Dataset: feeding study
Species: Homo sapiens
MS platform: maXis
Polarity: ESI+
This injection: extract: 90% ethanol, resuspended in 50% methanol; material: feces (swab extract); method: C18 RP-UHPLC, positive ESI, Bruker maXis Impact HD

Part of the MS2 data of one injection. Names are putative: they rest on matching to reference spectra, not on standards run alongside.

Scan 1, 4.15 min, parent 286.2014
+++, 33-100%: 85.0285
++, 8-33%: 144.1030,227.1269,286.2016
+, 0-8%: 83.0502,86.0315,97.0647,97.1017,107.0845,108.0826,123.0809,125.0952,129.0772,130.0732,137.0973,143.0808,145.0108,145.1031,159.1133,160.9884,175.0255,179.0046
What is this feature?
acylcarnitine; CAR 8:1; C15H27NO4; [M+H]+. The chain is known only by its carbons and double bonds.
Assigned peaks: 85.0285 C4H5O2+ | 144.1030 C7H14NO2+ loss of C8H14O2 | 227.1269 C12H19O4+ loss of C3H9N | 286.2016 C15H28NO4+ precursor

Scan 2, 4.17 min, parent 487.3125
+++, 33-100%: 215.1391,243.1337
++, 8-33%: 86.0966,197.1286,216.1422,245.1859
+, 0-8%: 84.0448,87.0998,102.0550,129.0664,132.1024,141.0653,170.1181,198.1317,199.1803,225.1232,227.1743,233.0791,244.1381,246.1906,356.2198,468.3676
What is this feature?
The ion is C23H43N4O7+. Estimated probability 0.99.
Assigned peaks: 86.0966 C5H12N+ | 102.0550 C4H8NO2+ | 132.1024 C6H14NO2+ | 197.1286 C10H17N2O2+ | 199.1803 C11H23N2O+ | 215.1391 C10H19N2O3+ | 225.1232 C11H17N2O3+ | 243.1337 C11H19N2O4+ | 245.1859 C12H25N2O3+

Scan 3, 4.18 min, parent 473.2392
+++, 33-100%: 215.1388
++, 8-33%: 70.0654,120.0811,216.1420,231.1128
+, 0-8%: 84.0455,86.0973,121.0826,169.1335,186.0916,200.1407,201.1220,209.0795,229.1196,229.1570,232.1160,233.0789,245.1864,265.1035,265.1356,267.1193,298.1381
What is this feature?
Ion C24H33N4O6+, likely [M+H]+ of C24H32N4O6; structure open. Likely class: Polypeptides. Estimated probability 0.93.
Assigned peaks: 70.0654 C4H8N+ | 120.0811 C8H10N+ | 169.1335 C9H17N2O+ | 201.1220 C9H17N2O3+ | 215.1388 C10H19N2O3+ | 231.1128 C13H15N2O2+
Chance of each structure for C24H32N4O6 [M+H]+: CC(C)C(NC(=O)C1CCCN1C(=O)C(Cc1ccccc1)NC(=O)C1CCC(=O)N1)C(=O)O (in silico): 0.20 | none of these: 0.80

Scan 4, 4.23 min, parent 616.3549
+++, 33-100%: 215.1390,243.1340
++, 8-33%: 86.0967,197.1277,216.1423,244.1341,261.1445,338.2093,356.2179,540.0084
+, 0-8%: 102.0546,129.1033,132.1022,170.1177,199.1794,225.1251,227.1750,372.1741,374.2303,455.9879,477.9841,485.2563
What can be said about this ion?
Ion C28H50N5O10+, likely [M+H]+ of C28H49N5O10; structure open. Estimated probability 0.96.
Assigned peaks: 86.0967 C5H12N+ | 102.0546 C4H8NO2+ | 129.1033 C6H13N2O+ | 132.1022 C6H14NO2+ | 170.1177 C9H16NO2+ | 197.1277 C10H17N2O2+ | 215.1390 C10H19N2O3+ | 243.1340 C11H19N2O4+ | 244.1341 C15H18NO2+ | 261.1445 C11H21N2O5+ | 356.2179 C17H30N3O5+

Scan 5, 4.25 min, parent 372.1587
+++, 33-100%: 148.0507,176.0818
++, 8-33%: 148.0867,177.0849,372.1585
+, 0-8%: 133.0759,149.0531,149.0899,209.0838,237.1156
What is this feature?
[M+H]+ of Trazodone (C19H22ClN5O); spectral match. c1(Cl)cccc(N2CCN(CCCn3nc4ccccn4c3=O)CC2)c1. Compound class: Organoheterocyclic compounds > Diazinanes.
Assigned peaks: 133.0759 C8H9N2+ | 148.0507 C7H6N3O+ | 148.0867 C8H10N3+ | 176.0818 C9H10N3O+ loss of C10H13ClN2 | 209.0838 C11H14ClN2+ loss of C8H9N3O | 237.1156 C13H18ClN2+ loss of C6H5N3O | 372.1585 C19H23ClN5O+ precursor

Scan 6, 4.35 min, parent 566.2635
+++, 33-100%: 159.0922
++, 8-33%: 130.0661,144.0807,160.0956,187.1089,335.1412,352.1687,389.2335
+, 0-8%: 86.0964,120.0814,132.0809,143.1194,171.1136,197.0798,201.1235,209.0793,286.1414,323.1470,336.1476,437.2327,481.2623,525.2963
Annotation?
Ion C29H36N5O7+, likely [M+H]+ of C29H35N5O7; structure open. Likely class: Polypeptides. Estimated probability 0.94.
Assigned peaks: 120.0814 C8H10N+ | 130.0661 C9H8N+ | 132.0809 C9H10N+ | 144.0807 C10H10N+ | 159.0922 C10H11N2+ | 171.1136 C8H15N2O2+ | 187.1089 C8H15N2O3+ | 201.1235 C9H17N2O3+ | 335.1412 C20H19N2O3+ | 352.1687 C25H22NO+
Chance of each structure for C29H35N5O7 [M+H]+: CC(C)C(NC(=O)C(N)CC(=O)O)C(=O)NC(Cc1c[nH]c2ccccc12)C(=O)NC(Cc1ccccc1)C(=O)O (in silico): 0.13 | CC(C)C(N)C(=O)NC(CC(=O)O)C(=O)NC(Cc1c[nH]c2ccccc12)C(=O)NC(Cc1ccccc1)C(=O)O (in silico): 0.05 | none of these: 0.82

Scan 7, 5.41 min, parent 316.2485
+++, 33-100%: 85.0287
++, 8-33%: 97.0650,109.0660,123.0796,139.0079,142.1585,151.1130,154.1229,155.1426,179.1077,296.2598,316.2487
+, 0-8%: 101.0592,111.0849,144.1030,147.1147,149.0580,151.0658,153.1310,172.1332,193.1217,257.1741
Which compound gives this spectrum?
acylcarnitine; CAR 10:0; C17H33NO4; [M+H]+.
Assigned peaks: 85.0287 C4H5O2+ | 97.0650 C6H9O+ | 101.0592 C5H9O2+ | 142.1585 C9H20N+ loss of C8H14O4 | 144.1030 C7H14NO2+ loss of C10H20O2 | 154.1229 C9H16NO+ loss of C8H18O3 | 155.1426 C10H19O+ loss of C7H15NO3 | 172.1332 C9H18NO2+ loss of C8H16O2 | 257.1741 C14H25O4+ loss of C3H9N | 316.2487 C17H34NO4+ precursor
